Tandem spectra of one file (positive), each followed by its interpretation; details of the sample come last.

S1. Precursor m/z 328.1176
192.102 : 100 (C11H14NO2+);
328.117 : 78 (precursor);
241.049 : 52 (C14H9O4+ loss of C4H9NO);
149.023 : 12 (C8H5O3+);
86.060 : 11 (C4H8NO+);
88.076 : 9 (C4H10NO+);
74.097 : 5;
215.070 : 3;
121.065 : 3;
255.065 : 3
Assignment: Ion formula probably C18H18NO5+. Confidence 0.54. Eluted at 3.2 min.

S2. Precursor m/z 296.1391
182.060 : 100 (C12H8NO+);
296.139 : 48 (precursor);
144.081 : 47 (C10H10N+);
120.081 : 25 (C8H10N+);
171.092 : 23 (C11H11N2+);
130.065 : 21 (C9H8N+);
121.084 : 19;
154.065 : 18 (C11H8N+);
199.086 : 18 (C12H11N2O+ loss of C5H7NO);
156.081 : 14 (C11H10N+);
70.066 : 13 (C4H8N+);
125.071 : 11 (C6H9N2O+);
268.146 : 9;
223.128 : 6;
143.073 : 5;
184.077 : 4 (C12H10NO+);
251.118 : 4 (C16H15N2O+ loss of CH3NO);
153.065 : 3;
113.071 : 3
Assignment: Ion C17H18N3O2+, likely [M+H]+ of C17H17N3O2; structure open. Confidence 0.97. Eluted at 3.2 min.
Possible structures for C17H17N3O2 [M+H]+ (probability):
  0.48 O=C1C2Cc3c([nH]c4ccccc34)CN2C(=O)C2CCCN12
  0.05 Cc1[nH]c2ccccc2c1C=C1NC(=O)C2CCCN2C1=O
  0.04 O=C1C2Cc3c([nH]c4ccccc34)CN2C(=O)CN1C1CC1
  0.43 other

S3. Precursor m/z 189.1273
189.127 : 100 (precursor);
171.117 : 43 (C13H15+ loss of H2O);
119.086 : 29 (C9H11+ loss of C4H6O);
156.093 : 28 (C12H12+•);
147.117 : 27 (C11H15+ loss of C2H2O);
168.056 : 26;
105.070 : 14 (C8H9+ loss of C5H8O);
145.101 : 13 (C11H13+ loss of C2H4O);
133.101 : 13 (C10H13+ loss of C3H4O);
174.104 : 13 (C12H14O+•);
161.132 : 13 (C12H17+ loss of CO);
167.055 : 10;
69.034 : 9 (C4H5O+);
95.086 : 9 (C7H11+ loss of C6H6O);
161.060 : 9;
147.081 : 8 (C10H11O+ loss of C3H6);
159.116 : 6 (C12H15+ loss of CH2O);
143.086 : 5 (C11H11+ loss of C2H6O);
91.054 : 5 (C7H7+ loss of C6H10O);
165.982 : 5;
107.086 : 4 (C8H11+ loss of C5H6O);
117.070 : 4 (C9H9+ loss of C4H8O)
Assignment: The ion is C13H17O+. Confidence 1.00. Eluted at 3.2 min.

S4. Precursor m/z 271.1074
257.091 : 100 (C14H13N2O3+ loss of CH2);
229.097 : 93 (C13H13N2O2+ loss of C2H2O);
211.086 : 83 (C13H11N2O+ loss of C2H4O2);
271.107 : 23 (precursor);
169.076 : 13 (C11H9N2+);
239.081 : 6 (C14H11N2O2+ loss of CH4O);
184.076 : 6 (C12H10NO+ loss of C3H5NO2);
183.091 : 5 (C12H11N2+ loss of C3H4O3);
193.076 : 3;
253.098 : 2
Assignment: Ion C15H15N2O3+, likely [M+H]+ of C15H14N2O3; structure open. Confidence 1.00. Eluted at 3.2 min.
Possible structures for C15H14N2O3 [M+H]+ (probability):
  0.14 Sphecoline C, COC(=O)c1cc2c([nH]c3ccccc32)c(C(C)O)n1
  0.04 COC(=O)c1cc2c([nH]c3ccccc32)c(CCO)n1 (in silico)
  0.82 other

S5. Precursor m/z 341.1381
137.060 : 100 (C8H9O2+);
291.101 : 64 (C19H15O3+ loss of CH6O2);
270.088 : 38 (C16H14O4+•);
271.096 : 38 (C16H15O4+ loss of C4H6O);
187.075 : 37 (C12H11O2+);
263.106 : 27 (C18H15O2+ loss of C2H6O3);
323.128 : 27 (C20H19O4+ loss of H2O);
189.091 : 20 (C12H13O2+);
217.085 : 19 (C13H13O3+);
175.075 : 18 (C11H11O2+);
283.096 : 18 (C17H15O4+ loss of C3H6O);
239.070 : 17 (C15H11O3+);
279.100 : 17;
231.080 : 16 (C17H11O+);
211.075 : 14 (C14H11O2+);
248.083 : 14 (C17H12O2+•);
276.077 : 13 (C18H12O3+•);
255.065 : 13 (C15H11O4+ loss of C5H10O);
311.128 : 10 (C19H19O4+ loss of CH2O);
308.104 : 10 (C19H16O4+•);
256.072 : 10;
293.081 : 9 (C18H13O4+ loss of C2H8O);
259.075 : 8 (C18H11O2+ loss of C2H10O3);
341.139 : 8 (precursor);
174.067 : 8;
296.104 : 8;
157.065 : 7 (C11H9O+);
240.078 : 7
Assignment: The ion is C20H21O5+. Likely class: Furanoid lignans. Confidence 1.00. Eluted at 3.2 min.

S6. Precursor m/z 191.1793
135.117 : 100 (C10H15+ loss of C4H8);
109.101 : 48 (C8H13+ loss of C6H10);
121.101 : 47 (C9H13+ loss of C5H10);
95.086 : 47 (C7H11+ loss of C7H12);
191.179 : 36 (precursor);
107.086 : 34 (C8H11+ loss of C6H12);
93.070 : 28 (C7H9+ loss of C7H14);
81.070 : 22 (C6H9+);
69.070 : 17 (C5H9+);
173.132 : 16;
149.133 : 15 (C11H17+ loss of C3H6);
83.086 : 12 (C6H11+);
167.977 : 12;
79.055 : 10 (C6H7+);
67.055 : 10 (C5H7+);
133.101 : 10 (C10H13+ loss of C4H10);
135.080 : 9;
55.055 : 8 (C4H7+);
131.085 : 8;
57.070 : 7 (C4H9+);
123.117 : 7 (C9H15+ loss of C5H8);
139.982 : 6;
147.117 : 6 (C11H15+ loss of C3H8);
116.966 : 6;
105.071 : 6 (C8H9+ loss of C6H14);
97.101 : 5 (C7H13+ loss of C7H10);
109.065 : 5;
149.096 : 4
Assignment: The ion is C14H23+. Confidence 1.00. Eluted at 3.2 min.

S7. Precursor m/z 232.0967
232.096 : 100 (precursor);
214.086 : 38 (C13H12NO2+ loss of H2O);
190.086 : 28 (C11H12NO2+ loss of C2H2O);
158.060 : 13 (C10H8NO+ loss of C3H6O2);
186.091 : 11 (C12H12NO+ loss of CH2O2);
217.073 : 9 (C12H11NO3+•);
189.078 : 9 (C11H11NO2+•);
200.070 : 6 (C12H10NO2+ loss of CH4O);
174.128 : 4;
175.063 : 4;
170.096 : 3 (C12H12N+ loss of CH2O3);
106.065 : 3 (C7H8N+);
168.081 : 3 (C12H10N+ loss of CH2O2 + H2O);
172.076 : 3 (C11H10NO+ loss of C2H4O2);
130.065 : 2 (C9H8N+);
132.045 : 1;
223.881 : 1;
67.055 : 1;
214.110 : 1;
58.023 : 1;
223.902 : 1;
174.054 : 1;
67.900 : 1;
113.070 : 1
Assignment: Ion C13H14NO3+, likely [M+H]+ of C13H13NO3; structure open. Confidence 0.75. Eluted at 3.2 min.

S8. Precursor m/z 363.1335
345.123 : 100 (C21H17N2O3+ loss of H2O);
271.086 : 24 (C18H11N2O+ loss of C3H8O3);
285.103 : 22 (C19H13N2O+ loss of C2H6O3);
261.066 : 17 (C16H9N2O2+);
299.118 : 11 (C20H15N2O+ loss of CH2O2 + H2O);
327.111 : 10;
249.065 : 8 (C15H9N2O2+);
233.067 : 6;
331.998 : 5;
234.076 : 5 (C12H12NO4+);
109.953 : 5;
87.956 : 5;
147.150 : 4
Assignment: Ion C21H19N2O4+, likely [M+H]+ of C21H18N2O4; structure open. Confidence 0.70. Eluted at 3.2 min.
Possible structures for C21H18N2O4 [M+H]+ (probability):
  0.13 2-anilino-5-(4-methylanilino)terephthalic acid, Cc1ccc(Nc2cc(C(=O)O)c(Nc3ccccc3)cc2C(=O)O)cc1
  0.87 other

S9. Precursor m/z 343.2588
283.238 : 100 (C16H31N2O2+ loss of C2H4O2);
98.097 : 71 (C6H12N+);
182.154 : 51 (C11H20NO+);
116.107 : 39 (C6H14NO+);
199.180 : 18 (C11H23N2O+);
200.164 : 13 (C11H22NO2+);
81.070 : 12 (C6H9+);
85.065 : 9 (C5H9O+);
57.071 : 9 (C4H9+);
114.091 : 6 (C6H12NO+);
241.191 : 6 (C13H25N2O2+);
102.091 : 4;
325.117 : 3;
99.081 : 3;
158.117 : 3;
259.201 : 3;
217.191 : 3
Assignment: Ion C18H35N2O4+, likely [M+H]+ of C18H34N2O4; structure open. Confidence 0.95. Eluted at 3.2 min.

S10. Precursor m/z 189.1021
189.103 : 100 (precursor);
119.086 : 85 (C9H11+ loss of C2H2N2O);
119.060 : 69 (C7H7N2+ loss of C4H6O);
161.132 : 60;
168.056 : 7;
133.101 : 7 (C10H13+ loss of CN2O);
105.070 : 5 (C8H9+ loss of C3H4N2O);
95.086 : 5 (C7H11+ loss of C4H2N2O);
147.117 : 5;
174.080 : 5;
171.092 : 4 (C11H11N2+ loss of H2O);
133.076 : 4 (C8H9N2+ loss of C3H4O);
129.070 : 4 (C10H9+ loss of CH4N2O);
173.071 : 3;
157.065 : 3;
135.055 : 2;
167.056 : 2;
147.055 : 2;
91.055 : 2;
81.071 : 2;
161.110 : 2;
57.034 : 2;
55.055 : 2
Assignment: The ion is C11H13N2O+. Confidence 0.94. Eluted at 3.3 min.

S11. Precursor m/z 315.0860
315.086 : 100 (precursor);
121.029 : 43 (C7H5O2+);
187.075 : 30 (C12H11O2+);
255.065 : 25 (C15H11O4+ loss of C2H4O2);
199.075 : 24 (C13H11O2+);
227.070 : 24 (C14H11O3+ loss of C3H4O3);
179.034 : 20 (C9H7O4+);
284.067 : 18 (C16H12O5+•);
273.076 : 11 (C15H13O5+ loss of C2H2O);
195.044 : 8 (C13H7O2+);
300.062 : 7;
226.253 : 7;
200.032 : 6 (C8H8O6+•);
182.021 : 5 (C8H6O5+•);
283.061 : 5;
256.073 : 5 (C15H12O4+•);
213.160 : 5;
287.090 : 5;
297.075 : 4 (C17H13O5+ loss of H2O);
130.086 : 4;
184.051 : 4;
173.059 : 4 (C11H9O2+);
112.076 : 3;
143.033 : 3 (C6H7O4+);
257.080 : 3;
229.050 : 2 (C13H9O4+ loss of C4H6O2);
135.044 : 2 (C8H7O2+);
159.080 : 2 (C11H11O+)
Assignment: The ion is C17H15O6+. Confidence 0.99. Eluted at 3.3 min.

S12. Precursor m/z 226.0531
226.053 : 100 (precursor);
180.011 : 27 (C8H6NO2S+ loss of C2H6O);
165.024 : 18 (C8H7NOS+•);
196.006 : 17 (C8H6NO3S+ loss of C2H6);
211.030 : 17 (C9H9NO3S+•);
193.019 : 12 (C9H7NO2S+•);
210.022 : 8 (C9H8NO3S+ loss of CH4);
182.027 : 5 (C8H8NO2S+ loss of C2H4O);
208.058 : 2;
136.022 : 1;
137.030 : 1;
192.011 : 1;
180.062 : 1;
194.025 : 1
Assignment: Ion C10H12NO3S+, likely [M+H]+ of C10H11NO3S; structure open. Likely class: Benzothiazoles. Confidence 0.99. Eluted at 3.3 min.
Possible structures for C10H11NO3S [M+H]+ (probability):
  0.12 5,6,7-trimethoxy-1,3-benzothiazole, COc1cc2ncsc2c(OC)c1OC
  0.88 other

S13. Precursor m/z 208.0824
160.079 : 100 (C7H14NOS+ loss of CH4S);
106.999 : 46 (C3H7S2+);
57.071 : 20 (C4H9+);
85.065 : 16 (C5H9O+);
124.025 : 10 (C3H10NS2+ loss of C5H8O);
78.967 : 8 (CH3S2+);
152.070 : 8;
123.907 : 3;
114.092 : 3;
169.029 : 3;
190.124 : 3;
57.932 : 3;
128.106 : 3;
59.014 : 3
Assignment: Ion C8H18NOS2+, likely [M+H]+ of C8H17NOS2; structure open. Likely class: Fatty Acyls. Confidence 0.98. Eluted at 3.3 min.

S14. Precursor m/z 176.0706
144.044 : 100 (C9H6NO+ loss of CH4O);
162.055 : 51 (C9H8NO2+ loss of CH2);
117.057 : 26 (C8H7N+•);
132.081 : 23 (C9H10N+ loss of CO2);
176.070 : 20 (precursor);
116.050 : 7 (C8H6N+ loss of C2H4O2);
118.065 : 7 (C8H8N+ loss of C2H2O2);
134.060 : 5 (C8H8NO+ loss of C2H2O);
130.065 : 3;
105.070 : 2
Assignment: Ion C10H10NO2+, likely [M+H]+ of C10H9NO2; structure open. Likely class: Indoles and derivatives. Confidence 0.99. Eluted at 3.3 min.

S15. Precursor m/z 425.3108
59.050 : 100 (C3H7O+);
220.895 : 12;
117.091 : 11 (C6H13O2+);
57.034 : 8 (C3H5O+);
309.835 : 4;
167.991 : 3;
50.924 : 3;
99.095 : 3;
309.680 : 3;
59.980 : 3
Assignment: C21H44O8, seen as [M+H]+; assigned to PPG (7), CC(O)COC(C)COC(C)COC(C)COC(C)COC(C)COC(C)CO. Likely class: Organooxygen compounds. Confidence 0.94. Eluted at 3.3 min.
Possible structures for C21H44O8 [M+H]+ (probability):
  0.94 PPG (7), CC(O)COC(C)COC(C)COC(C)COC(C)COC(C)COC(C)CO
  0.06 other

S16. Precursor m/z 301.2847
284.258 : 100 (C17H34NO2+ loss of NH3);
58.066 : 77 (C3H8N+);
301.284 : 77 (precursor);
102.055 : 41 (C4H8NO2+);
212.237 : 34 (C14H30N+ loss of C3H7NO2);
255.991 : 17;
116.071 : 13 (C5H10NO2+);
286.047 : 13;
256.228 : 12 (C15H30NO2+ loss of C2H7N);
177.055 : 8;
57.071 : 7 (C4H9+);
84.081 : 6 (C5H10N+);
283.238 : 6;
198.221 : 5 (C13H28N+);
98.097 : 5 (C6H12N+);
244.225 : 4;
148.018 : 4;
182.156 : 4;
201.124 : 4;
227.068 : 4;
230.062 : 3;
122.141 : 3
Assignment: The ion is C17H37N2O2+. Confidence 0.97. Eluted at 3.3 min.

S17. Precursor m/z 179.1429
179.143 : 100 (precursor);
111.081 : 26 (C7H11O+ loss of C5H8);
161.132 : 16 (C12H17+ loss of H2O);
123.080 : 14 (C8H11O+ loss of C4H8);
95.086 : 9 (C7H11+ loss of C5H8O);
135.117 : 8 (C10H15+ loss of C2H4O);
119.086 : 7 (C9H11+ loss of C3H8O);
97.065 : 7 (C6H9O+ loss of C6H10);
105.070 : 6 (C8H9+ loss of C4H10O);
81.070 : 6 (C6H9+ loss of C6H10O);
121.101 : 5 (C9H13+ loss of C3H6O);
133.101 : 4 (C10H13+ loss of C2H6O);
93.070 : 3 (C7H9+ loss of C5H10O);
107.086 : 3 (C8H11+ loss of C4H8O);
83.050 : 2 (C5H7O+ loss of C7H12);
137.096 : 2 (C9H13O+ loss of C3H6);
83.086 : 2 (C6H11+ loss of C6H8O);
109.102 : 2 (C8H13+ loss of C4H6O);
67.055 : 1 (C5H7+);
79.055 : 1 (C6H7+);
69.071 : 1 (C5H9+);
59.050 : 1 (C3H7O+);
91.054 : 1 (C7H7+ loss of C5H12O);
109.065 : 1 (C7H9O+ loss of C5H10);
55.055 : 1 (C4H7+);
161.096 : 1;
57.034 : 1 (C3H5O+);
69.034 : 1 (C4H5O+)
Assignment: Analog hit: 10-Hydroxydecanoic acid | O=C(O)CCCCCCCCCO | [M+H-2H2O]+ | delta +26.0157 | +C2H2. Ion formula C12H19O+. Most simply C2H2 more (two carbons and a double bond), position undetermined. Treat the relationship as a lead only. Eluted at 3.3 min.

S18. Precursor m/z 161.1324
105.070 : 100 (C8H9+ loss of C4H8);
161.132 : 81 (precursor);
119.086 : 71 (C9H11+ loss of C3H6);
133.101 : 34 (C10H13+ loss of C2H4);
133.065 : 22;
91.055 : 13 (C7H7+ loss of C5H10);
81.070 : 13 (C6H9+ loss of C6H8);
93.070 : 8 (C7H9+ loss of C5H8);
67.055 : 6 (C5H7+ loss of C7H10);
69.070 : 5 (C5H9+ loss of C7H8);
79.055 : 3;
95.086 : 3;
55.055 : 3;
107.086 : 3;
88.022 : 3;
131.086 : 2;
137.987 : 2
Assignment: The ion is C12H17+. Confidence 1.00. Eluted at 3.4 min.

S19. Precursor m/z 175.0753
175.075 : 100 (precursor);
119.086 : 58 (C9H11+ loss of C2O2);
105.070 : 24 (C8H9+ loss of C3H2O2);
133.065 : 20 (C9H9O+ loss of C2H2O);
129.070 : 13 (C10H9+ loss of CH2O2);
133.101 : 11;
160.052 : 6 (C10H8O2+•);
91.055 : 5 (C7H7+ loss of C4H4O2);
115.054 : 4 (C9H7+ loss of C2H4O2);
147.117 : 3;
157.065 : 3 (C11H9O+ loss of H2O);
69.070 : 2;
128.062 : 2;
143.049 : 1;
81.070 : 1;
131.085 : 1
Assignment: The ion is C11H11O2+. Confidence 1.00. Eluted at 3.4 min.

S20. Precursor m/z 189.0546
189.054 : 100 (precursor);
161.060 : 99 (C10H9O2+ loss of CO);
105.034 : 36 (C7H5O+ loss of C4H4O2);
168.056 : 15;
119.086 : 12;
133.101 : 8;
105.070 : 6 (C8H9+ loss of C3O3);
147.117 : 4;
95.086 : 4;
161.133 : 3;
150.046 : 3;
167.056 : 3;
83.013 : 3;
81.070 : 2;
91.055 : 2;
111.043 : 2
Assignment: The ion is C11H9O3+. Confidence 0.99. Eluted at 3.4 min.
Possible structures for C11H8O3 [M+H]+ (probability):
  0.22 Phthiocol, CC1=C(O)c2ccccc2C(=O)C1=O
  0.09 2-Methoxy-1,4-naphthoquinone, COC1=CC(=O)c2ccccc2C1=O
  0.69 other

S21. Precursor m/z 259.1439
259.143 : 100 (precursor);
244.120 : 23 (C14H16N2O2+•);
135.092 : 18 (C8H11N2+);
229.097 : 14 (C13H13N2O2+ loss of C2H6);
243.113 : 7 (C14H15N2O2+ loss of CH4);
122.084 : 3 (C7H10N2+•);
201.102 : 2 (C12H13N2O+ loss of C3H6O);
227.118 : 1 (C14H15N2O+ loss of CH4O);
118.065 : 1 (C8H8N+);
231.149 : 1;
223.986 : 1;
121.029 : 1;
229.123 : 1
Assignment: Ion C15H19N2O2+, likely [M+H]+ of C15H18N2O2; structure open. Confidence 0.97. Eluted at 3.4 min.

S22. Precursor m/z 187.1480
187.148 : 100 (precursor);
145.101 : 59 (C11H13+ loss of C3H6);
131.085 : 37 (C10H11+ loss of C4H8);
159.117 : 31 (C12H15+ loss of C2H4);
55.935 : 29;
88.022 : 18;
181.951 : 17;
117.070 : 16 (C9H9+ loss of C5H10);
107.086 : 15 (C8H11+ loss of C6H8);
163.940 : 14;
105.070 : 14 (C8H9+ loss of C6H10);
93.070 : 14 (C7H9+ loss of C7H10);
123.945 : 13;
81.070 : 12 (C6H9+);
95.086 : 10 (C7H11+ loss of C7H8);
146.961 : 10;
128.951 : 8;
119.085 : 8 (C9H11+ loss of C5H8);
90.948 : 8;
91.054 : 8 (C7H7+ loss of C7H12);
105.935 : 7;
83.086 : 7 (C6H11+);
79.055 : 6 (C6H7+);
69.070 : 6 (C5H9+);
144.093 : 5;
172.052 : 5;
55.055 : 5 (C4H7+);
133.101 : 5 (C10H13+ loss of C4H6)
Assignment: The ion is C14H19+. Confidence 0.99. Eluted at 3.4 min.

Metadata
Species: Streptomyces sp.
MS platform: Q Exactive HF
Project: Tuebingen Natural Product discover Class
Repository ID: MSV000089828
